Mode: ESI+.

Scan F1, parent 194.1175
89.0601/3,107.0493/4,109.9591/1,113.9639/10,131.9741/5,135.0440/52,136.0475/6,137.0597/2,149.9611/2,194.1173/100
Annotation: Ion formula C11H16NO2+; adduct and structure open. Estimated probability 0.99. Elutes at 4.6 min.
Peak assignments: 107.0493 C7H7O+ (loss of C4H9NO); 135.0440 C8H7O2+ (loss of C3H9N); 194.1173 precursor

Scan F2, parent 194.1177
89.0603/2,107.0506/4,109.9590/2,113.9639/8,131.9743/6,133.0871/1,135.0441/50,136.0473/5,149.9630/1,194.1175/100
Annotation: Ion formula C11H16NO2+; adduct and structure open. Estimated probability 0.99. Elutes at 4.8 min.
Peak assignments: 135.0441 C8H7O2+ (loss of C3H9N); 194.1175 precursor

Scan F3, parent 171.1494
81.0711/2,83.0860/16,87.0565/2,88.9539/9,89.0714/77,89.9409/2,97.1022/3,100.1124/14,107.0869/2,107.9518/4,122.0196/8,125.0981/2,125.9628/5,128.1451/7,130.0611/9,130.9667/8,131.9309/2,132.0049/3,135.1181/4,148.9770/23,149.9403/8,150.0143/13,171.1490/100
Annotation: C9H19N2O+; most likely C9H18N2O as [M+H]+. No structure assigned. Estimated probability 0.94. Elutes at 4.5 min.
Ranked candidates for C9H18N2O [M+H]+: 0.13 1-Cyclohexyl-3-ethylurea, CCNC(=O)NC1CCCCC1; 0.87 none of these
Peak assignments: 83.0860 C6H11+ (loss of C3H8N2O); 89.0714 C3H9N2O+ (loss of C6H10); 97.1022 C7H13+ (loss of C2H6N2O); 100.1124 C6H14N+ (loss of C3H5NO); 171.1490 precursor

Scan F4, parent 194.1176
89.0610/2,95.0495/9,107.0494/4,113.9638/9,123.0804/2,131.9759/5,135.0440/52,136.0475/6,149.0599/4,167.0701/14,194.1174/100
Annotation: Ion formula C11H16NO2+; adduct and structure open. Estimated probability 0.92. Elutes at 4.9 min.
Peak assignments: 95.0495 C6H7O+ (loss of C5H9NO); 107.0494 C7H7O+ (loss of C4H9NO); 123.0804 C8H11O+ (loss of C3H5NO); 135.0440 C8H7O2+ (loss of C3H9N); 149.0599 C9H9O2+ (loss of C2H7N); 194.1174 precursor

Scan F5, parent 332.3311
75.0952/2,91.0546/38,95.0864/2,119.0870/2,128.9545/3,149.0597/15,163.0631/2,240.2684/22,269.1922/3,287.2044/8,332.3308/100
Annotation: Ion formula C23H42N+; adduct and structure open. Likely class: Benzene and substituted derivatives. Estimated probability 1.00. Elutes at 4.9 min.
Peak assignments: 91.0546 C7H7+; 95.0864 C7H11+; 240.2684 C16H34N+ (loss of C7H8); 332.3308 precursor

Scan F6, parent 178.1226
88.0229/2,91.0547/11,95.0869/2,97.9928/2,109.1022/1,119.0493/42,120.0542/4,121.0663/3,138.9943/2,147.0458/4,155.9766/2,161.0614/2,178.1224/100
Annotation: Ion formula C11H16NO+; adduct and structure open. Estimated probability 1.00. Elutes at 4.9 min.
Peak assignments: 91.0547 C7H7+ (loss of C4H9NO); 119.0493 C8H7O+ (loss of C3H9N); 178.1224 precursor

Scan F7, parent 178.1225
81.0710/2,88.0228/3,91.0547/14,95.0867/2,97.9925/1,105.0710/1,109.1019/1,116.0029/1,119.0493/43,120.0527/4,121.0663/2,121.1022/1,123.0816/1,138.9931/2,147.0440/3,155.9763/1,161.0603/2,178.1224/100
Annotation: Ion formula C11H16NO+; adduct and structure open. Estimated probability 1.00. Elutes at 5.0 min.
Peak assignments: 81.0710 C6H9+ (loss of C5H7NO); 91.0547 C7H7+ (loss of C4H9NO); 95.0867 C7H11+ (loss of C4H5NO); 119.0493 C8H7O+ (loss of C3H9N); 178.1224 precursor

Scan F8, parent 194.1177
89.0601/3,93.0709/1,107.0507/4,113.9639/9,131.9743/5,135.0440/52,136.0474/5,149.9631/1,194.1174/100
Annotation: Ion formula C11H16NO2+; adduct and structure open. Estimated probability 0.99. Elutes at 4.8 min.
Peak assignments: 135.0440 C8H7O2+ (loss of C3H9N); 194.1174 precursor

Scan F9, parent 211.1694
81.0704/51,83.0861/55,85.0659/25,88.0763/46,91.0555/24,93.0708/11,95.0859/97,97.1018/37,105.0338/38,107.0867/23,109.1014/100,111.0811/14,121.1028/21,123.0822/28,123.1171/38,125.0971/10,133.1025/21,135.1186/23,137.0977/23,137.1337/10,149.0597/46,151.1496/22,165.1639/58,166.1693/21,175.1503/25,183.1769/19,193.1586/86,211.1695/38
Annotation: Ion formula C13H23O2+; adduct and structure open. Estimated probability 1.00. Elutes at 5.0 min.
Peak assignments: 81.0704 C6H9+; 83.0861 C6H11+; 85.0659 C5H9O+; 91.0555 C7H7+; 93.0708 C7H9+; 95.0859 C7H11+; 97.1018 C7H13+; 107.0867 C8H11+; 109.1014 C8H13+; 111.0811 C7H11O+; 123.1171 C9H15+ (loss of C4H8O2); 125.0971 C8H13O+ (loss of C5H10O); 133.1025 C10H13+ (loss of C3H10O2); 137.1337 C10H17+ (loss of C3H6O2); 151.1496 C11H19+ (loss of C2H4O2); 165.1639 C12H21+ (loss of CH2O2); 193.1586 C13H21O+ (loss of H2O); 211.1695 precursor

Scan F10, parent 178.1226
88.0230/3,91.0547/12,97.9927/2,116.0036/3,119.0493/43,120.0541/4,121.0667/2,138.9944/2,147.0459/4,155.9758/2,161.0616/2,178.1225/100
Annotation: Ion formula C11H16NO+; adduct and structure open. Estimated probability 1.00. Elutes at 4.6 min.
Peak assignments: 91.0547 C7H7+ (loss of C4H9NO); 119.0493 C8H7O+ (loss of C3H9N); 178.1225 precursor

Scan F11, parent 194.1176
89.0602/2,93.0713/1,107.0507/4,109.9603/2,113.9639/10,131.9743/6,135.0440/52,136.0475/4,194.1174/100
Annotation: Ion formula C11H16NO2+; adduct and structure open. Estimated probability 0.99. Elutes at 4.7 min.
Peak assignments: 135.0440 C8H7O2+ (loss of C3H9N); 194.1174 precursor

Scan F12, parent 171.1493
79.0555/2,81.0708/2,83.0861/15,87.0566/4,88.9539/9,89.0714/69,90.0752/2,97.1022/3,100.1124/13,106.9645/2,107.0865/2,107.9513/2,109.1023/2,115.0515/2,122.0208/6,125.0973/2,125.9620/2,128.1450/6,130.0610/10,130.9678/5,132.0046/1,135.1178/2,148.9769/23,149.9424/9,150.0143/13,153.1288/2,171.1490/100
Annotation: C9H19N2O+; most likely C9H18N2O as [M+H]+. No structure assigned. Estimated probability 0.94. Elutes at 4.7 min.
Ranked candidates for C9H18N2O [M+H]+: 0.13 1-Cyclohexyl-3-ethylurea, CCNC(=O)NC1CCCCC1; 0.87 none of these
Peak assignments: 83.0861 C6H11+ (loss of C3H8N2O); 89.0714 C3H9N2O+ (loss of C6H10); 97.1022 C7H13+ (loss of C2H6N2O); 100.1124 C6H14N+ (loss of C3H5NO); 171.1490 precursor

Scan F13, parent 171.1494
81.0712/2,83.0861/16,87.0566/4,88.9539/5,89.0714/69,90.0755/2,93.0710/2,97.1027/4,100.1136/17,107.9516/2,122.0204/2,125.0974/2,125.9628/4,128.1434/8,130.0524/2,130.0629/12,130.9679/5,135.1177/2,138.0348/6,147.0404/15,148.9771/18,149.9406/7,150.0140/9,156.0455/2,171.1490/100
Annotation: C9H19N2O+; most likely C9H18N2O as [M+H]+. No structure assigned. Estimated probability 0.93. Elutes at 4.8 min.
Ranked candidates for C9H18N2O [M+H]+: 0.13 1-Cyclohexyl-3-ethylurea, CCNC(=O)NC1CCCCC1; 0.87 none of these
Peak assignments: 83.0861 C6H11+ (loss of C3H8N2O); 89.0714 C3H9N2O+ (loss of C6H10); 128.1434 C8H18N+ (loss of HNCO); 171.1490 precursor

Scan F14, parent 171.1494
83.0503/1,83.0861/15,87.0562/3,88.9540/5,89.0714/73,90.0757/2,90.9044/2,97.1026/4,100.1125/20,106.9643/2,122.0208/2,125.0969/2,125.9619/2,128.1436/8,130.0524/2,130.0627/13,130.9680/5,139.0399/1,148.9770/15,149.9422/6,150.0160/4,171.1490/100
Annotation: C9H19N2O+; most likely C9H18N2O as [M+H]+. No structure assigned. Estimated probability 0.94. Elutes at 4.9 min.
Ranked candidates for C9H18N2O [M+H]+: 0.13 1-Cyclohexyl-3-ethylurea, CCNC(=O)NC1CCCCC1; 0.87 none of these
Peak assignments: 83.0861 C6H11+ (loss of C3H8N2O); 87.0562 C3H7N2O+ (loss of C6H12); 89.0714 C3H9N2O+ (loss of C6H10); 100.1125 C6H14N+ (loss of C3H5NO); 128.1436 C8H18N+ (loss of HNCO); 171.1490 precursor

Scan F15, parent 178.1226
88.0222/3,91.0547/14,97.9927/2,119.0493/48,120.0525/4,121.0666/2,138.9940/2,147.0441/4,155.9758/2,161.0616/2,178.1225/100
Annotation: Ion formula C11H16NO+; adduct and structure open. Estimated probability 1.00. Elutes at 4.6 min.
Peak assignments: 91.0547 C7H7+ (loss of C4H9NO); 119.0493 C8H7O+ (loss of C3H9N); 178.1225 precursor

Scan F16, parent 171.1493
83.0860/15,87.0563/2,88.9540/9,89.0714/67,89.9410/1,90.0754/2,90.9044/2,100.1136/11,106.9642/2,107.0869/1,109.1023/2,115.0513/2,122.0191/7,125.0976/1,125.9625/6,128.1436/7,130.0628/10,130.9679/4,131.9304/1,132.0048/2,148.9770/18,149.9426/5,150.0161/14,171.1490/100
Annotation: C9H19N2O+; most likely C9H18N2O as [M+H]+. No structure assigned. Estimated probability 0.94. Elutes at 4.6 min.
Ranked candidates for C9H18N2O [M+H]+: 0.13 1-Cyclohexyl-3-ethylurea, CCNC(=O)NC1CCCCC1; 0.87 none of these
Peak assignments: 83.0860 C6H11+ (loss of C3H8N2O); 89.0714 C3H9N2O+ (loss of C6H10); 128.1436 C8H18N+ (loss of HNCO); 171.1490 precursor

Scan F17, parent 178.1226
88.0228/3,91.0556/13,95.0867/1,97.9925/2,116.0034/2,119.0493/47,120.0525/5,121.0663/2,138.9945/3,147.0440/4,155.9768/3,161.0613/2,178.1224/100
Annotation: Ion formula C11H16NO+; adduct and structure open. Estimated probability 1.00. Elutes at 4.7 min.
Peak assignments: 119.0493 C8H7O+ (loss of C3H9N); 178.1224 precursor

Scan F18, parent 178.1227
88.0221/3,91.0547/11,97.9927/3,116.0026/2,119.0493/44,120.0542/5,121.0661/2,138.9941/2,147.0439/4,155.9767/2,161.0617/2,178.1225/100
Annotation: Ion formula C11H16NO+; adduct and structure open. Estimated probability 1.00. Elutes at 4.8 min.
Peak assignments: 91.0547 C7H7+ (loss of C4H9NO); 119.0493 C8H7O+ (loss of C3H9N); 121.0661 C8H9O+ (loss of C3H7N); 178.1225 precursor

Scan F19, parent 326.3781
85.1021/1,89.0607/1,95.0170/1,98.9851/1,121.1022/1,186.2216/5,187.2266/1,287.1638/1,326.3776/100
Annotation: Ion formula C22H48N+; adduct and structure open. Likely class: Organonitrogen compounds. Estimated probability 1.00. Elutes at 5.0 min.
Peak assignments: 85.1021 C6H13+; 186.2216 C12H28N+; 326.3776 precursor

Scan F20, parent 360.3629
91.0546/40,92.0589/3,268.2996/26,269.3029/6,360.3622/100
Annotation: [M]+ of C25H46N: Cetalkonium, CCCCCCCCCCCCCCCC[N+](C)(C)Cc1ccccc1, or an isomer much like it. Likely class: Benzene and substituted derivatives. Estimated probability 0.96. Elutes at 5.0 min.
Ranked candidates for C25H46N [M]+: 0.48 Cetalkonium, CCCCCCCCCCCCCCCC[N+](C)(C)Cc1ccccc1; 0.52 none of these
Peak assignments: 91.0546 C7H7+; 360.3622 precursor

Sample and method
Acquired on: Orbitrap (Q-Exactive)
Study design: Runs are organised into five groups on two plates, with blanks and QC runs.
Run type: blank
